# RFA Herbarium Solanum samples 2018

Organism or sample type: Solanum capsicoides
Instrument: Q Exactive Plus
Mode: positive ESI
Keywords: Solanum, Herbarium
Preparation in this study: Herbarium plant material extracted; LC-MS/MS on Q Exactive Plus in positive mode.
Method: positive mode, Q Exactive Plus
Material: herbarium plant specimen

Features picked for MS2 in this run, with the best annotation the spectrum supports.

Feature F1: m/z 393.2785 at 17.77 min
95.0857 = 328 "C7H11+"
107.0858 = 476 "C8H11+"
109.1012 = 324 "C8H13+"
123.1168 = 1991 "C9H15+"
135.0803 = 328 "C9H11O+"
151.1120 = 253 "C10H15O+"
155.0860 = 345 "C12H11+"
171.0801 = 865 "C12H11O+"
197.0958 = 245 "C14H13O+ (C13H24O lost)"
209.1316 = 246 "C16H17+ (C11H20O2 lost)"
223.1480 = 439 "C17H19+ (C10H18O2 lost)"
225.1271 = 1150 "C16H17O+ (C11H20O lost)"
227.1425 = 744 "C16H19O+ (C11H18O lost)"
239.1432 = 278 "C17H19O+ (C10H18O lost)"
241.1582 = 1377 "C17H21O+ (C10H16O lost)"
267.1738 = 532 "C19H23O+ (C8H14O lost)"
321.2223 = 281 "C23H29O+ (C4H8O lost)"
333.2570 = 263 "C25H33+ (C2H4O2 lost)"
349.2520 = 308 "C25H33O+ (C2H4O lost)"
351.2678 = 1143 "C25H35O+ (C2H2O lost)"
375.2675 = 719 "C27H35O+ (H2O lost)"
393.2775 = 9999 "precursor"
What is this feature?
Composition C27H37O2+; not identified further. Confidence 0.98.

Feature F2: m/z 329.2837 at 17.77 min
69.0704 = 690 "C5H9+"
81.0703 = 1020 "C6H9+"
93.0701 = 802 "C7H9+"
95.0859 = 1206 "C7H11+"
107.0858 = 661 "C8H11+"
109.1013 = 1014 "C8H13+"
121.1012 = 879
133.1011 = 916 "C10H13+ (C13H24O lost)"
135.1166 = 743 "C10H15+ (C13H22O lost)"
147.1164 = 665 "C11H15+ (C12H22O lost)"
149.1324 = 852 "C11H17+ (C12H20O lost)"
151.1117 = 775 "C10H15O+ (C13H22 lost)"
159.1164 = 656 "C12H15+ (C11H22O lost)"
161.1323 = 951 "C12H17+ (C11H20O lost)"
177.1637 = 746 "C13H21+ (C10H16O lost)"
201.1638 = 647 "C15H21+ (C8H16O lost)"
203.1793 = 695 "C15H23+ (C8H14O lost)"
215.1798 = 608 "C16H23+ (C7H14O lost)"
255.2102 = 614 "C19H27+ (C4H10O lost)"
271.2414 = 1760
311.2725 = 3051 "C23H35+ (H2O lost)"
329.2831 = 9999 "precursor"
Best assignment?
Level 3: related to the [M+H-H2O]+ ion of 22R-hydroxycholesterol (LMST01010086), CC(C)CCC(O)C(C)C1CCC2C3CC=C4CC(O)CCC4(C)C3CCC12C, with -C4H8 (-56.0626 Da). Ion formula C23H37O+. The scaffold is a hypothesis.

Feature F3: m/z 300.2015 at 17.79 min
89.0601 = 5615 "C4H9O2+"
107.0705 = 143
130.0863 = 188
133.0858 = 4174 "C6H13O3+ (C6H17NO4 lost)"
177.1118 = 1550
195.1225 = 228
221.1373 = 111
239.1482 = 182
283.1746 = 9999 "C12H27O7+ (NH3 lost)"
300.2023 = 306 "precursor"
Identity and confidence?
Hexaethylene glycol, OCCOCCOCCOCCOCCOCCO; C12H26O7, [M+NH4]+. No standard was run. Confidence 0.94.
Structure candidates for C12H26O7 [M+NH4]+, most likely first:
  Hexaethylene glycol, OCCOCCOCCOCCOCCOCCO 0.94
  not listed 0.06

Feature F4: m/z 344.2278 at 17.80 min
89.0600 = 5322 "C4H9O2+"
133.0858 = 4304 "C6H13O3+"
177.1116 = 1153 "C8H17O4+ (C6H17NO4 lost)"
195.1232 = 102
221.1380 = 239
239.1479 = 174
283.1744 = 214
327.2008 = 9999 "C14H31O8+ (NH3 lost)"
Annotation?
heptaethylene glycol, OCCOCCOCCOCCOCCOCCOCCO; C14H30O8, [M+NH4]+. No standard was run. Confidence 0.94.
Structure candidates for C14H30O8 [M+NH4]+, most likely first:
  heptaethylene glycol, OCCOCCOCCOCCOCCOCCOCCO 0.94
  not listed 0.06

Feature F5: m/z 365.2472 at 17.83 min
85.0650 = 434 "C5H9O+"
95.0854 = 518 "C7H11+"
97.0650 = 1222 "C6H9O+"
109.1012 = 405 "C8H13+"
135.0804 = 827 "C9H11O+"
135.1167 = 402 "C10H15+"
155.0853 = 1512 "C12H11+"
171.0805 = 964 "C12H11O+ (C13H22O lost)"
173.0957 = 475 "C12H13O+ (C13H20O lost)"
173.1319 = 419 "C13H17+ (C12H16O2 lost)"
197.0956 = 318 "C14H13O+ (C11H20O lost)"
211.1116 = 296 "C15H15O+ (C10H18O lost)"
225.1271 = 458 "C16H17O+ (C9H16O lost)"
267.1738 = 5712 "C19H23O+ (C6H10O lost)"
269.1891 = 680 "C19H25O+ (C6H8O lost)"
277.1952 = 301 "C21H25+ (C4H8O2 lost)"
281.1899 = 552 "C20H25O+ (C5H8O lost)"
291.1729 = 574
295.2047 = 1367 "C21H27O+ (C4H6O lost)"
324.3252 = 2639
347.2363 = 3020 "C25H31O+ (H2O lost)"
365.2467 = 9999 "precursor"
Annotation?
Composition C25H33O2+; not identified further. Confidence 0.99.
